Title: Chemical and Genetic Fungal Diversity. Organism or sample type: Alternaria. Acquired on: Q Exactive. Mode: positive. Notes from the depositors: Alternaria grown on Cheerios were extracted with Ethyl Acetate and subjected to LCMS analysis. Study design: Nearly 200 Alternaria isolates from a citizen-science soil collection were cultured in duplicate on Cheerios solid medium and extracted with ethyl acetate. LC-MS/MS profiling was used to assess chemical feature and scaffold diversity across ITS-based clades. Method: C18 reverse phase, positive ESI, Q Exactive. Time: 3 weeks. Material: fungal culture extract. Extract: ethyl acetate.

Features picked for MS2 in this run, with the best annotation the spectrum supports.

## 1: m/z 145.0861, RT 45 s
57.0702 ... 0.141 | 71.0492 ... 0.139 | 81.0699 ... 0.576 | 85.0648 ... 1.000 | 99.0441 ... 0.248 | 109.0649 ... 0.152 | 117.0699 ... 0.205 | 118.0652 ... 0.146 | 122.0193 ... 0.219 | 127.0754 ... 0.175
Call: Ion C7H13O3+, likely [M+H]+ of C7H12O3; structure open.
Peaks: 57.0702: C4H9+ (C3H4O3 lost); 71.0492: C4H7O+ (C3H6O2 lost); 81.0699: C6H9+ (CH2O2 + H2O lost); 85.0648: C5H9O+ (C2H4O2 lost); 99.0441: C5H7O2+ (C2H6O lost); 109.0649: C7H9O+ (2 H2O lost); 127.0754: C7H11O2+ (H2O lost)

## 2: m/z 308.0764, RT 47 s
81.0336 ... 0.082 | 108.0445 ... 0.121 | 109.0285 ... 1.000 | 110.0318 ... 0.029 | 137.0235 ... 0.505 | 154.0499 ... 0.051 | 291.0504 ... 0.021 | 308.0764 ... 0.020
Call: Ion formula C14H14NO7+; adduct and structure open.
Peaks: 81.0336: C5H5O+; 108.0445: C6H6NO+; 109.0285: C6H5O2+; 137.0235: C7H5O3+; 154.0499: C7H8NO3+; 308.0764: C14H14NO7+ (precursor)

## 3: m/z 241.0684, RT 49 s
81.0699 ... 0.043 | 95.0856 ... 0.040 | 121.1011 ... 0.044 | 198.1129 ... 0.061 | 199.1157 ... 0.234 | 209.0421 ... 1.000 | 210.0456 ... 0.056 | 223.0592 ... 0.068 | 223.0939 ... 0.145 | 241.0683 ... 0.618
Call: Ion C9H14NaO6+, likely [M+Na]+ of C9H14O6; structure open.
Peaks: 81.0699: C6H9+; 209.0421: C8H10NaO5+ (CH4O lost); 241.0683: C9H14NaO6+ (precursor)

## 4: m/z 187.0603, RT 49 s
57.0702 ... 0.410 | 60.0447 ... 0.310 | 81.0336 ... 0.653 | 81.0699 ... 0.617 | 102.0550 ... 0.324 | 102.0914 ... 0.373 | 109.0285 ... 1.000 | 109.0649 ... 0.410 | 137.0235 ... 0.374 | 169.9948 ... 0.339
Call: Ion C8H11O5+, likely [M+H]+ of C8H10O5; structure open.
Peaks: 57.0702: C4H9+; 81.0336: C5H5O+; 81.0699: C6H9+; 109.0285: C6H5O2+ (C2H6O3 lost); 109.0649: C7H9O+ (CH2O4 lost); 137.0235: C7H5O3+ (CH6O2 lost)
Candidates for C8H10O5 [M+H]+, with the chance of each: COC(=O)C1=CC(O)C(O)C2OC12, p=21%; none of these, p=79%

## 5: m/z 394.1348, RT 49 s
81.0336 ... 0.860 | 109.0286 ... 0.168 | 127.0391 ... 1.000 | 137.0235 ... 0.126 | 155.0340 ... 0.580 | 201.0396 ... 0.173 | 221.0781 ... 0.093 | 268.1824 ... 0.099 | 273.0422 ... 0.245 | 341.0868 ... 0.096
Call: Ion C15H24NO11+, likely [M+NH4]+ of C15H20O11; structure open.
Peaks: 81.0336: C5H5O+; 109.0286: C6H5O2+; 127.0391: C6H7O3+; 137.0235: C7H5O3+; 155.0340: C7H7O4+; 201.0396: C8H9O6+; 341.0868: C15H17O9+ (2 H2O + NH3 lost)

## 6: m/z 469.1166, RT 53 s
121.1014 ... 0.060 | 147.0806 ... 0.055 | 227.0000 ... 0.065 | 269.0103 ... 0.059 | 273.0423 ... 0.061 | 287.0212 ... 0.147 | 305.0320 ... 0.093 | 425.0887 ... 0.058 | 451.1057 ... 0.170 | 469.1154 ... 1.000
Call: No annotation.

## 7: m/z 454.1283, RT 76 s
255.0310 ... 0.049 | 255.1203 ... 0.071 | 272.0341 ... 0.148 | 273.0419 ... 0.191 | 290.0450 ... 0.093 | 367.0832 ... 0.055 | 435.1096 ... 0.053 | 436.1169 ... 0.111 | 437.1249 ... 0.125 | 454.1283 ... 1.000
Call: Level 4: C19H24N3O8S+.
Peaks: 255.0310: C9H9N3O4S+•; 255.1203: C17H19S+; 367.0832: C15H17N3O6S+•; 435.1096: C19H21N3O7S+•; 436.1169: C19H22N3O7S+ (H2O lost); 437.1249: C19H23N3O7S+•; 454.1283: C19H24N3O8S+ (precursor)

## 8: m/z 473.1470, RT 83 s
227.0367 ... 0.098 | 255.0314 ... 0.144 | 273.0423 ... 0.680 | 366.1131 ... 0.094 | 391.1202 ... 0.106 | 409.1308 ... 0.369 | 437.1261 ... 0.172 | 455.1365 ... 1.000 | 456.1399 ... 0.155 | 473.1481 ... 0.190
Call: Not annotated.

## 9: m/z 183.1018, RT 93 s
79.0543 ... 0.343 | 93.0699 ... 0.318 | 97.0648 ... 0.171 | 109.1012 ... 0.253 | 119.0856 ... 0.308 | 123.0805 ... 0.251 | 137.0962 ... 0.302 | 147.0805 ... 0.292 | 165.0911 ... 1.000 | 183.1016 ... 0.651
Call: Level 3: related to the [M+H]+ ion of Loliolide, CC1(C)CC(O)CC2(C)OC(=O)C=C12, with -CH2 (-14.0157 Da). Formula C10H14O3, [M+H]+. The formula is firmer than the structure.
Peaks: 79.0543: C6H7+; 93.0699: C7H9+ (C3H6O3 lost); 109.1012: C8H13+ (C2H2O3 lost); 119.0856: C9H11+ (CH2O2 + H2O lost); 123.0805: C8H11O+ (C2H4O2 lost); 137.0962: C9H13O+ (CH2O2 lost); 147.0805: C10H11O+ (2 H2O lost); 165.0911: C10H13O2+ (H2O lost); 183.1016: C10H15O3+ (precursor)

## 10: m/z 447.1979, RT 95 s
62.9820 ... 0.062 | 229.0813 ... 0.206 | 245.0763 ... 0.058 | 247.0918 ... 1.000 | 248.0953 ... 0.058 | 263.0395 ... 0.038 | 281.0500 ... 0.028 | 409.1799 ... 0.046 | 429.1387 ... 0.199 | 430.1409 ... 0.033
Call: Unknown.

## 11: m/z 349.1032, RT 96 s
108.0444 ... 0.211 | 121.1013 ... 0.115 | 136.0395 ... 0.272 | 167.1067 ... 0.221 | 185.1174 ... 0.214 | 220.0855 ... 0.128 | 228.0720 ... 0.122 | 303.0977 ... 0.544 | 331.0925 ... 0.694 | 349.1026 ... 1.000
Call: Ion formula C16H17N2O7+; adduct and structure open.
Peaks: 108.0444: C6H6NO+; 136.0395: C7H6NO2+; 303.0977: C15H15N2O5+ (CH2O2 lost); 331.0925: C16H15N2O6+ (H2O lost); 349.1026: C16H17N2O7+ (precursor)

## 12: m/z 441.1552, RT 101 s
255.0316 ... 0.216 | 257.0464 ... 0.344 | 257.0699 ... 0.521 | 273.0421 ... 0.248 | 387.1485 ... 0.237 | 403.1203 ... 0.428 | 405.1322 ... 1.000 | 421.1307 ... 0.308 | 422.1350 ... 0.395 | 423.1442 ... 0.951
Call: Precursor ion composition C18H18FN10O3+; no structure assigned.
Peaks: 257.0699: C10H6FN8+; 273.0421: C12H6FN4O3+; 405.1322: C18H14FN10O+ (2 H2O lost); 422.1350: C18H15FN10O2+•; 423.1442: C18H16FN10O2+ (H2O lost)

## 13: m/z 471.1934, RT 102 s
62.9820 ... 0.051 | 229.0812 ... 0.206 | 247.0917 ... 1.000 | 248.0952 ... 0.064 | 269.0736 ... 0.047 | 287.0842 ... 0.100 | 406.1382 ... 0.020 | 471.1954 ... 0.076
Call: Unassigned.

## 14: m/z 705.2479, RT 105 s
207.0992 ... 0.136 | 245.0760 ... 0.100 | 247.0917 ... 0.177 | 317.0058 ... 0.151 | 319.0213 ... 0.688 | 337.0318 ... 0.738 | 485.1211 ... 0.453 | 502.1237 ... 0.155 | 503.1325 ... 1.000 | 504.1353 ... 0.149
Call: Not annotated.

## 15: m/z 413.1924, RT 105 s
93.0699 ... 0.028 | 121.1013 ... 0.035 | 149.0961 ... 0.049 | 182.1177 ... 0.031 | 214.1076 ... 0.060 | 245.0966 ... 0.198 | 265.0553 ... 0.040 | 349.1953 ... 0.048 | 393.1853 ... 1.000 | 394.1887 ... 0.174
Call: Not annotated.

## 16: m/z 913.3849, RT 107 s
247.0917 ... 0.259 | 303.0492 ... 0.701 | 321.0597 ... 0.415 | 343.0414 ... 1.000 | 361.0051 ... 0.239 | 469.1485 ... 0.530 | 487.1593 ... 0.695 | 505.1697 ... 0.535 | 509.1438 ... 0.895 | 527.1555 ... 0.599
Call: Unknown.

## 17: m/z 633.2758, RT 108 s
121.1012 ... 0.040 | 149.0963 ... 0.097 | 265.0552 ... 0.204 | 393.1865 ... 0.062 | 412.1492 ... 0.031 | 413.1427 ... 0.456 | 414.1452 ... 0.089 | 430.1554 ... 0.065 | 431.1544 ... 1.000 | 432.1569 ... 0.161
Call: Not annotated.

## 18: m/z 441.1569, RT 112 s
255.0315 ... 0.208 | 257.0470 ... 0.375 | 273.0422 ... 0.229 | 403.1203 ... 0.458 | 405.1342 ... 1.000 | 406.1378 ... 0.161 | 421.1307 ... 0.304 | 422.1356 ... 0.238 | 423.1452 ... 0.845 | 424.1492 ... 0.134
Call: No annotation.

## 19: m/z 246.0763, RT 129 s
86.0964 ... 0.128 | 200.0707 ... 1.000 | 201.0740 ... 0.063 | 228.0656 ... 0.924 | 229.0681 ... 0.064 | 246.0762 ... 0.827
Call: Ion C13H12NO4+, likely [M+H]+ of C13H11NO4; structure open.
Peaks: 200.0707: C12H10NO2+ (CH2O2 lost); 228.0656: C13H10NO3+ (H2O lost); 246.0762: C13H12NO4+ (precursor)

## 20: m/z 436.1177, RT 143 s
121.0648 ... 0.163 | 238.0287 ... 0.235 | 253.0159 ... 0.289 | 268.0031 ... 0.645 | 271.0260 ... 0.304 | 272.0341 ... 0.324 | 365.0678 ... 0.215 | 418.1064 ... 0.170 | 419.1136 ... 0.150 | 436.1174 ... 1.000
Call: C19H22N3O7S+ fits the precursor and fragments; [M+H]+ of C19H21N3O7S. Structure not assigned.
Peaks: 121.0648: C8H9O+; 253.0159: C11H9O5S+; 268.0031: C9H6N3O5S+; 365.0678: C15H15N3O6S+•; 418.1064: C19H20N3O6S+ (H2O lost); 419.1136: C19H21N3O6S+•; 436.1174: C19H22N3O7S+ (precursor)
